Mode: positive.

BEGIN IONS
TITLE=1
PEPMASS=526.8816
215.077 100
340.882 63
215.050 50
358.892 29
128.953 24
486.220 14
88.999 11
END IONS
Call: No confident match or formula. Eluted at 1446 s. Energy setting: 40.

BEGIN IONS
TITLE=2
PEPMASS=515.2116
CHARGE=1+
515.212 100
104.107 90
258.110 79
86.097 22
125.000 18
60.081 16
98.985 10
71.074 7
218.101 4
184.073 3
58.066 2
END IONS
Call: The ion is C16H41N2O12P2+. (p = 0.96). Eluted at 637 s. Energy setting: 40.
Peak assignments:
  60.081 C3H10N+
  86.097 C5H12N+
  98.985 H4O4P+
  104.107 C5H14NO+
  125.000 C2H6O4P+
  258.110 C12H18O6+•
  515.212 precursor

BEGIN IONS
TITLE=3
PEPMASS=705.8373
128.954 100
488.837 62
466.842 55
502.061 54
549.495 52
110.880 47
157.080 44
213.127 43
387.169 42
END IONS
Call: Unknown. Eluted at 1473 s. Energy setting: 40.

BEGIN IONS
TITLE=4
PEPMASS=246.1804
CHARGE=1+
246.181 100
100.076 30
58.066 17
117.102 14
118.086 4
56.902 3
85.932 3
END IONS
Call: The ion is C11H24N3O3+. Class: Carboxylic acids and derivatives. (p = 1.00). Eluted at 1071 s. Energy setting: 40.
Peak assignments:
  58.066 C3H8N+
  100.076 C5H10NO+
  117.102 C5H13N2O+
  118.086 C5H12NO2+
  246.181 precursor
Chance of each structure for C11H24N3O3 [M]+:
  C[N+](C)(C)CC(=O)NCCCCC(N)C(=O)O: 22%
  C[N+](C)(C)CC(=O)NC(CCCCN)C(=O)O (in silico): 12%
  none of these: 66%

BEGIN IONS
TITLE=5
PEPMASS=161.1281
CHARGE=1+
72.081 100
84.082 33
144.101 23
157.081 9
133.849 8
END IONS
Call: The ion is C7H17N2O2+. (p = 1.00). Eluted at 1063 s. Energy setting: 40.
Peak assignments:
  72.081 C4H10N+
  84.082 C5H10N+
  144.101 C7H14NO2+

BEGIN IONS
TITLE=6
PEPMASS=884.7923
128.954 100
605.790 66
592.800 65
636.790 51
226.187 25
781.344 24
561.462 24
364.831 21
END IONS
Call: No confident match or formula. Eluted at 1485 s. Energy setting: 40.

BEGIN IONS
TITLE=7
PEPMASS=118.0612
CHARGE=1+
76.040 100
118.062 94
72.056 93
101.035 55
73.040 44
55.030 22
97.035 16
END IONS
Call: Ion C3H8N3O2+, likely [M+H]+ of C3H7N3O2; structure open. Class: Carboxylic acids and derivatives. (p = 0.98). Eluted at 707 s. Energy setting: 40.
Peak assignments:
  55.030 C2H3N2+
  73.040 C2H5N2O+
  76.040 C2H6NO2+
  101.035 C3H5N2O2+
  118.062 precursor

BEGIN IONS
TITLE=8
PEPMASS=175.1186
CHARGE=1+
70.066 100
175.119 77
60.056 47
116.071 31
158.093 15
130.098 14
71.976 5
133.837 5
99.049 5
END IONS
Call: Level 2: Arginine | C6H14N4O2 | [M+H]+ | N=C(N)NCCCC(N)C(=O)O. Eluted at 1236 s. Energy setting: 40.
Peak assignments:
  70.066 C4H8N+
  116.071 C5H10NO2+ (*CCCC(N)C(=O)O)
  130.098 C5H12N3O+
  158.093 C6H12N3O2+
  175.119 precursor

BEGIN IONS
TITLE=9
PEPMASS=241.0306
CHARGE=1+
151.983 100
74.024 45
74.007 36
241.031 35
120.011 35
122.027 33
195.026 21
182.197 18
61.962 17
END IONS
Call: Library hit: Cystine; C6H12N2O4S2; [M+H]+; NC(CSSCC(N)C(=O)O)C(=O)O. Eluted at 754 s. Energy setting: 40.
Peak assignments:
  74.007 C2H4NS+
  74.024 C2H4NO2+
  120.011 C3H6NO2S+
  122.027 C3H8NO2S+
  151.983 C3H6NO2S2+
  195.026 C5H11N2O2S2+
  241.031 precursor

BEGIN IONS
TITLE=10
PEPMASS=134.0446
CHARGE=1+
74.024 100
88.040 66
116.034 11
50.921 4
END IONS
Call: Aspartic acid, NC(CC(=O)O)C(=O)O; C4H7NO4, [M+H]+. No standard was run. Class: Carboxylic acids and derivatives. (p = 0.97). Eluted at 700 s. Energy setting: 40.
Peak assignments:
  74.024 C2H4NO2+
  88.040 C3H6NO2+
  116.034 C4H6NO3+
Chance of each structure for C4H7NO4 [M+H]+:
  Aspartic acid, NC(CC(=O)O)C(=O)O: 97%
  none of these: 3%

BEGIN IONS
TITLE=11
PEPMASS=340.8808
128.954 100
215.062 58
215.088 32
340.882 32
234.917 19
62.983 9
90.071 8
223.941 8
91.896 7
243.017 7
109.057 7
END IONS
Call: No annotation. Eluted at 1446 s. Energy setting: 40.

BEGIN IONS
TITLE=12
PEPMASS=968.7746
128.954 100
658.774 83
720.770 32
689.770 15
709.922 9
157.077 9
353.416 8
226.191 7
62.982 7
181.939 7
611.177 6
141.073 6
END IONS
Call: No annotation. Eluted at 1467 s. Energy setting: 40.

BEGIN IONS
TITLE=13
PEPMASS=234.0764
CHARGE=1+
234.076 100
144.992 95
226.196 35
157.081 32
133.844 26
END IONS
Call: The ion is C7H17NNaO4S+. Another ion of the same compound would help confirm this. (p = 0.98). Eluted at 1724 s. Energy setting: 40.
Peak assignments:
  144.992 C3H6NaO3S+
  234.076 precursor

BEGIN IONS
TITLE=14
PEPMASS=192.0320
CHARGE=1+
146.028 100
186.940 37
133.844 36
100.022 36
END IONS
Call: The ion is C6H10NO4S+. Class: Carboxylic acids and derivatives. (p = 0.99). Eluted at 716 s. Energy setting: 40.
Peak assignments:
  100.022 C4H6NS+
  146.028 C5H8NO2S+
Chance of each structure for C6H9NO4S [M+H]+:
  2-methyl-1,3-thiazolidine-2,4-dicarboxylic acid, CC1(C(=O)O)NC(C(=O)O)CS1: 23%
  thiomorpholine-3,5-dicarboxylic acid, O=C(O)C1CSCC(C(=O)O)N1: 4%
  none of these: 73%

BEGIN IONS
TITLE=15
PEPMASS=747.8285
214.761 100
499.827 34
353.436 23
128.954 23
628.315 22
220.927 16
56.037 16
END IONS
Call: Unassigned. Eluted at 1471 s. Energy setting: 40.

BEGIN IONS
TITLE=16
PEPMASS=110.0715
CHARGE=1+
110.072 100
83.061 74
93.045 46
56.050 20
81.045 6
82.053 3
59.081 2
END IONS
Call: Ion C5H8N3+, likely [M+H]+ of C5H7N3; structure open. (p = 0.91). Eluted at 656 s. Energy setting: 40.
Peak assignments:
  56.050 C3H6N+
  81.045 C4H5N2+
  83.061 C4H7N2+
  93.045 C5H5N2+
  110.072 precursor

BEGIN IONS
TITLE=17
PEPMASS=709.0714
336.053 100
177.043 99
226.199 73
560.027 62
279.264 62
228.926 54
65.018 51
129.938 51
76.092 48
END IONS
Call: Unknown. Eluted at 624 s. Energy setting: 40.

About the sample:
Mass spectrometer: Thermo Q Exactive Orbitrap
Study design: Cell culture medium (DMEM with 10% fetal bovine serum) was treated with or without hydrogen peroxide to find catabolic products of tryptophan. The metabolomes of treated and untreated medium were compared by untargeted LC-MS.
Run type: medium control
Material: DMEM with 10% fetal bovine serum
Sample: chromatography: HILIC; SeQuant ZIC-pHILIC 5um polymer, 150x2.1mm; group: DON
Project: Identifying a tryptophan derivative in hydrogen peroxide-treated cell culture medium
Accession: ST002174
